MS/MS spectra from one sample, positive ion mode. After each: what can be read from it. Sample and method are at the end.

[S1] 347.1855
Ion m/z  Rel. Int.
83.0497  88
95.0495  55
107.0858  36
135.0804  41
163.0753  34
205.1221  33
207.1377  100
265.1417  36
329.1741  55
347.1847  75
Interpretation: The ion is C20H27O5+. Confidence 1.00. RT 404 s.
Assigned peaks: 347.1847 C20H27O5+ (precursor); 329.1741 C20H25O4+; 207.1377 C13H19O2+; 205.1221 C13H17O2+; 163.0753 C10H11O2+; 107.0858 C8H11+; 95.0495 C6H7O+; 83.0497 C5H7O+

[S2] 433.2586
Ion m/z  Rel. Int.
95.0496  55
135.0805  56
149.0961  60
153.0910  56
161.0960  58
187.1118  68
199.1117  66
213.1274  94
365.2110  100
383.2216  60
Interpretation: The ion is C25H37O6+. Confidence 0.99. RT 405 s.
Assigned peaks: 383.2216 C24H31O4+; 365.2110 C24H29O3+; 213.1274 C15H17O+; 199.1117 C14H15O+; 187.1118 C13H15O+; 161.0960 C11H13O+; 153.0910 C9H13O2+; 95.0496 C6H7O+

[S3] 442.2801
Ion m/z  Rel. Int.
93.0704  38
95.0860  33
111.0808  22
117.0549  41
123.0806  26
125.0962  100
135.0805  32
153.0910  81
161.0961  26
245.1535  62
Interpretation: Ion C23H40NO7+, likely [M+NH4]+ of C23H36O7; structure open. Confidence 0.94. RT 405 s.
Assigned peaks: 161.0961 C11H13O+; 153.0910 C9H13O2+; 125.0962 C8H13O+; 117.0549 C5H9O3+; 111.0808 C7H11O+; 95.0860 C7H11+; 93.0704 C7H9+

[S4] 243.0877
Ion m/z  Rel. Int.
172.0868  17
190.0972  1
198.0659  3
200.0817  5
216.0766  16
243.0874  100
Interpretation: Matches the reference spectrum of lumichrome. Formula C12H10N4O2, ion [M+H]+, structure Cc1cc2nc3[nH]c(=O)[nH]c(=O)c3nc2cc1C. Belongs to Organoheterocyclic compounds / Pteridines and derivatives. RT 406 s.
Assigned peaks: 243.0874 C12H11N4O2+ (precursor); 216.0766 C11H10N3O2+; 200.0817 C11H10N3O+; 198.0659 C11H8N3O+; 172.0868 C10H10N3+

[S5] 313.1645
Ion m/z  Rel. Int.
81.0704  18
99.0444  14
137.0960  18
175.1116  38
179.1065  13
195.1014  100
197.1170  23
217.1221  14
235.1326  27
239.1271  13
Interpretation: Ion C16H25O6+, likely [M+H]+ of C16H24O6; structure open. Confidence 0.92. RT 406 s.
Assigned peaks: 239.1271 C13H19O4+; 235.1326 C14H19O3+; 217.1221 C14H17O2+; 197.1170 C11H17O3+; 195.1014 C11H15O3+; 179.1065 C11H15O2+; 175.1116 C12H15O+; 137.0960 C9H13O+; 99.0444 C5H7O2+; 81.0704 C6H9+

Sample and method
Source given for the study: Bacillariophyta
Mass spectrometer: Q Exactive
Study design: The design appears to include several culture groups (coded 1, 2 and C) with blanks and a pooled QC.
Preparation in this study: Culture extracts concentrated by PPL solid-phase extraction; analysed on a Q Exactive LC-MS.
Extract: PPL solid-phase extraction
Title: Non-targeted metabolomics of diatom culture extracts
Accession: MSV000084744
